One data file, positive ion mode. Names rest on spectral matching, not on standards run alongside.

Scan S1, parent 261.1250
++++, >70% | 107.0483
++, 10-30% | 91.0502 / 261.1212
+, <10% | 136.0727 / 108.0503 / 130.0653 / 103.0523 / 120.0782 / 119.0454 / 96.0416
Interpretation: Level 3: C14H16N2O3 | [M+H]+ | cyclo(tyrosyl-prolyl) or isomer | C1(Cc2ccc(O)cc2)N=C(O)C2CCCN2C1=O. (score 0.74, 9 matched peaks). RT 319 s.
Peaks: 261.1212 C14H17N2O3+ (precursor); 119.0454 C3H7N2O3+; 107.0483 C7H7O+; 91.0502 C2H7N2O2+

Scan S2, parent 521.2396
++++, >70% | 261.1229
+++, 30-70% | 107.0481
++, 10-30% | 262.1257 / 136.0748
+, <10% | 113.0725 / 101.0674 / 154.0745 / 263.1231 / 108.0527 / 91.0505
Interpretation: Composition C28H33N4O6+; not identified further. Estimated probability 1.00. RT 325 s.
Peaks: 261.1229 C14H17N2O3+; 136.0748 C8H10NO+; 107.0481 C7H7O+

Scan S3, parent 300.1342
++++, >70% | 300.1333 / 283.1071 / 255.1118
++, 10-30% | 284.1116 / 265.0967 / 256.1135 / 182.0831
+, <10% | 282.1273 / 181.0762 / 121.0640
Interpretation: C16H18N3O3+; most likely C16H17N3O3 as [M+H]+. No structure assigned. Estimated probability 0.94. RT 373 s.
Peaks: 300.1333 C16H18N3O3+ (precursor); 283.1071 C16H15N2O3+ (NH3 lost); 265.0967 C16H13N2O2+ (H2O + NH3 lost); 255.1118 C15H15N2O2+ (CH3NO lost); 182.0831 C12H10N2+•; 181.0762 C12H9N2+; 121.0640 C8H9O+

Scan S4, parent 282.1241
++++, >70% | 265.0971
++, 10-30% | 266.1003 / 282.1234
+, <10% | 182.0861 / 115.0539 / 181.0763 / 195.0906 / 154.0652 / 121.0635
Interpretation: C16H16N3O2+; most likely C16H15N3O2 as [M+H]+. No structure assigned. Estimated probability 0.94. RT 376 s.
Peaks: 282.1234 C16H16N3O2+ (precursor); 265.0971 C16H13N2O2+ (NH3 lost); 115.0539 C9H7+

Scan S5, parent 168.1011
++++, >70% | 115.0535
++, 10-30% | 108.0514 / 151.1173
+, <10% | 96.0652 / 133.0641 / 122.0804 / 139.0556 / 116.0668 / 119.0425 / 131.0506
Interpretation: Composition C9H14NO2+; not identified further. Estimated probability 0.95. RT 411 s.
Peaks: 133.0641 C9H9O+ (H2O + NH3 lost); 115.0535 C9H7+ (2 H2O + NH3 lost)

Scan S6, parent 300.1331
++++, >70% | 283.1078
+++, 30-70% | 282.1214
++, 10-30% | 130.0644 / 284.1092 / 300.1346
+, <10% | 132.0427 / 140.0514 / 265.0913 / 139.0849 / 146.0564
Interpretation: Ion C16H18N3O3+; neutral C16H17N3O3, RDBE 10; structure open. RT 431 s.
Peaks: 300.1346 C16H18N3O3+ (precursor); 283.1078 C16H15N2O3+ (NH3 lost); 282.1214 C16H16N3O2+ (H2O lost); 132.0427 C8H6NO+; 130.0644 C9H8N+

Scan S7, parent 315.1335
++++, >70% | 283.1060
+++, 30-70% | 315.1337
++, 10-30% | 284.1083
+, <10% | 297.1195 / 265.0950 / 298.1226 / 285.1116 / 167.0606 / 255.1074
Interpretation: C17H19N2O4+; most likely C17H18N2O4 as [M+H]+. No structure assigned. Estimated probability 0.96. RT 441 s.
Structure candidates for C17H18N2O4 [M+H]+, most likely first: DMCM, CCc1c(C(=O)OC)ncc2[nH]c3cc(OC)c(OC)cc3c12 (30%); COC(=O)c1nn(-c2ccc(OC)cc2)c2c1C(=O)CCCC2 (3%); COC(=O)c1c(C)nc(C)c(C(=O)OC)c1-c1ccc(N)cc1 (3%); CCOC(=O)c1ncc2[nH]c3cccc(CO)c3c2c1COC (3%); not listed (61%)
Peaks: 315.1337 C17H19N2O4+ (precursor); 283.1060 C16H15N2O3+ (CH4O lost)

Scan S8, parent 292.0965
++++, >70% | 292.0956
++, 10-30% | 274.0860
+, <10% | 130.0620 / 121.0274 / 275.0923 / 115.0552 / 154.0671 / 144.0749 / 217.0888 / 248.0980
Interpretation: C18H14NO3+; most likely C18H13NO3 as [M+H]+. No structure assigned. Estimated probability 0.92. RT 468 s.
Peaks: 292.0956 C18H14NO3+ (precursor); 274.0860 C18H12NO2+ (H2O lost); 217.0888 C16H11N+•; 121.0274 C7H5O2+

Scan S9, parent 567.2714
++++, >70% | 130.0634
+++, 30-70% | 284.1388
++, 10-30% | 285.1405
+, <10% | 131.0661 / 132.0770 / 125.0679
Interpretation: Composition C32H35N6O4+; not identified further. Estimated probability 1.00. RT 519 s.
Peaks: 284.1388 C16H18N3O2+; 132.0770 C4H10N3O2+; 130.0634 C9H8N+

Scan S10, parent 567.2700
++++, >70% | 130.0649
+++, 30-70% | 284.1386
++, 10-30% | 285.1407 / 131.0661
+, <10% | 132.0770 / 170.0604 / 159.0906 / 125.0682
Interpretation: Composition C32H35N6O4+; not identified further. Estimated probability 1.00. RT 560 s.
Peaks: 284.1386 C16H18N3O2+; 170.0604 C11H8NO+; 132.0770 C4H10N3O2+; 130.0649 C9H8N+

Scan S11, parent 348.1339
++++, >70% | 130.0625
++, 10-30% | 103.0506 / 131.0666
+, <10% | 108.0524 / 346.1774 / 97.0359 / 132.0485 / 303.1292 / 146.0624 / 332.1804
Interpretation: C20H18N3O3+; most likely C20H17N3O3 as [M+H]+. No structure assigned. Estimated probability 0.90. RT 568 s.
Peaks: 103.0506 C3H7N2O2+

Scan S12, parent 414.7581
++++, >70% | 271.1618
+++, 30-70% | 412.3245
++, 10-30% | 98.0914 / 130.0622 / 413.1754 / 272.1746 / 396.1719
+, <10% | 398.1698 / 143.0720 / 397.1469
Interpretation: Unknown. RT 584 s.

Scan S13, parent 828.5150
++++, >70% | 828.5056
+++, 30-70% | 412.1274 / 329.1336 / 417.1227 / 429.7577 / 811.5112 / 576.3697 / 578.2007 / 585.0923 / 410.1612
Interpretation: Unknown. RT 585 s.

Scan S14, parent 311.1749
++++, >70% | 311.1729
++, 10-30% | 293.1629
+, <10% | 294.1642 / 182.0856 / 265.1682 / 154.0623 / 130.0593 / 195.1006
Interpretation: C19H23N2O2+; most likely C19H22N2O2 as [M+H]+. No structure assigned. Estimated probability 0.95. RT 625 s.
Structure candidates for C19H22N2O2 [M+H]+, most likely first: O=C(O)CCCCCCCc1nccc2c1[nH]c1ccccc12 (in silico) (17%); 9-cyclopenta[f]indazol-3-ylnonanoic acid, O=C(O)CCCCCCCCC1=NN=c2cc3c(cc21)=CC=C3 (12%); not listed (71%)
Peaks: 311.1729 C19H23N2O2+ (precursor); 293.1629 C19H21N2O+ (H2O lost); 265.1682 C18H21N2+ (CH2O2 lost)

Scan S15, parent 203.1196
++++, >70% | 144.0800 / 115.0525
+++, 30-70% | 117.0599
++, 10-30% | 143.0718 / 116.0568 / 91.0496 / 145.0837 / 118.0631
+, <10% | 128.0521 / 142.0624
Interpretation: C12H15N2O+; most likely C12H14N2O as [M+H]+. No structure assigned. Estimated probability 0.90. RT 630 s.
Structure candidates for C12H14N2O [M+H]+, most likely first: N-Acetyltryptamine, CC(=O)NCCc1c[nH]c2ccccc12 (19%); not listed (81%)
Peaks: 144.0800 C10H10N+ (C2H5NO lost); 143.0718 C10H9N+•; 115.0525 C9H7+ (C3H8N2O lost)

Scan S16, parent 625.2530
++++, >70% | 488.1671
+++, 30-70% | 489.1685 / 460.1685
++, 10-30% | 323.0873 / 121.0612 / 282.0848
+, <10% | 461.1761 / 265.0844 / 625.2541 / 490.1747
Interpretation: C36H37N2O8+; most likely C36H36N2O8 as [M+H]+. No structure assigned. Estimated probability 0.99. RT 736 s.
Structure candidates for C36H36N2O8 [M+H]+, most likely first: Cannabisin D, COc1cc(C2c3cc(O)c(OC)cc3C=C(C(=O)NCCc3ccc(O)cc3)C2C(=O)NCCc2ccc(O)cc2)ccc1O (11%); COc1cc(C2c3cc(O)c(OC)cc3C(=CC(=O)NCCc3ccc(O)cc3)C2C(=O)NCCc2ccc(O)cc2)ccc1O (5%); Grossamide or its isomer, COc1cc(C2Oc3c(OC)cc(C=CC(=O)NCCc4ccc(O)cc4)cc3C2C(=O)NCCc2ccc(O)cc2)ccc1O (3%); COc1cc(C=C(C(=O)NCCc2ccc(O)cc2)C(=Cc2ccc(O)c(OC)c2)C(=O)NCCc2ccc(O)cc2)ccc1O (3%); not listed (78%)
Peaks: 625.2541 C36H37N2O8+ (precursor); 488.1671 C28H26NO7+; 460.1685 C34H22NO+; 282.0848 C12H14N2O6+•; 265.0844 C17H13O3+; 121.0612 C3H9N2O3+

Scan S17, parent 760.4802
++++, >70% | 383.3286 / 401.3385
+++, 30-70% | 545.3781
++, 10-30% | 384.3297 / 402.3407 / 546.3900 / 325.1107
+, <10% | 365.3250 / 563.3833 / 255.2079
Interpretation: C39H70NO13+; most likely C39H66O13 as [M+NH4]+. No structure assigned. Likely class: Steroids and steroid derivatives. Estimated probability 0.95. RT 806 s.
Peaks: 546.3900 C33H54O6+•; 401.3385 C27H45O2+; 383.3286 C27H43O+; 325.1107 C12H21O10+; 255.2079 C19H27+

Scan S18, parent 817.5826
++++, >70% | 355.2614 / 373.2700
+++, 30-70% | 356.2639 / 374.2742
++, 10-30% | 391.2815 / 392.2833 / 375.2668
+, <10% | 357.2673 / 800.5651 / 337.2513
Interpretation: Composition C48H81O10+; not identified further. Estimated probability 1.00. RT 814 s.
Structure candidates for C24H40O5 [2M+H]+, most likely first: cholic acid, CC(CCC(=O)O)C1CCC2C3C(O)CC4CC(O)CCC4(C)C3CC(O)C12C (30%); not listed (70%)
Peaks: 391.2815 C24H39O4+; 375.2668 C27H35O+; 373.2700 C24H37O3+; 355.2614 C24H35O2+; 337.2513 C24H33O+

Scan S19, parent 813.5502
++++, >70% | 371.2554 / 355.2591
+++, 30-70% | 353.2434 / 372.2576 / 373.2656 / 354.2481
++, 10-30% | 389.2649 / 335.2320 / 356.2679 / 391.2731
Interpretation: Composition C48H77O10+; not identified further. Estimated probability 0.98. RT 821 s.
Structure candidates for C24H38O5 [2M+H]+, most likely first: 3-Dehydrocholic acid, CC(CCC(=O)O)C1CCC2C3C(O)CC4CC(=O)CCC4(C)C3CC(O)C12C (30%); not listed (70%)
Peaks: 389.2649 C24H37O4+; 371.2554 C24H35O3+; 356.2679 C24H36O2+•; 355.2591 C24H35O2+; 353.2434 C24H33O2+

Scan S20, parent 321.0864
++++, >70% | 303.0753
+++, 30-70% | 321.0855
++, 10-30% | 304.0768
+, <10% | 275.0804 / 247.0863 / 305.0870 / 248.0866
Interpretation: C18H13N2O4+; most likely C18H12N2O4 as [M+H]+. No structure assigned. Estimated probability 0.96. RT 847 s.
Peaks: 321.0855 C18H13N2O4+ (precursor); 303.0753 C18H11N2O3+ (H2O lost); 275.0804 C17H11N2O2+ (CH2O2 lost); 247.0863 C16H11N2O+ (C2H2O3 lost)

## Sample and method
Organism: Bacteria (unidentified marine isolate)
Mass spectrometer: micrOTOF-Q II
Preparation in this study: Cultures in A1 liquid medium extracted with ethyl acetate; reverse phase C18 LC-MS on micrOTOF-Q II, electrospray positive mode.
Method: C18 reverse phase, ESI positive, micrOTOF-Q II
Insecticidal activity class: C
Material: bacterial culture extract
Medium: A1 liquid medium
Extract: ethyl acetate
Data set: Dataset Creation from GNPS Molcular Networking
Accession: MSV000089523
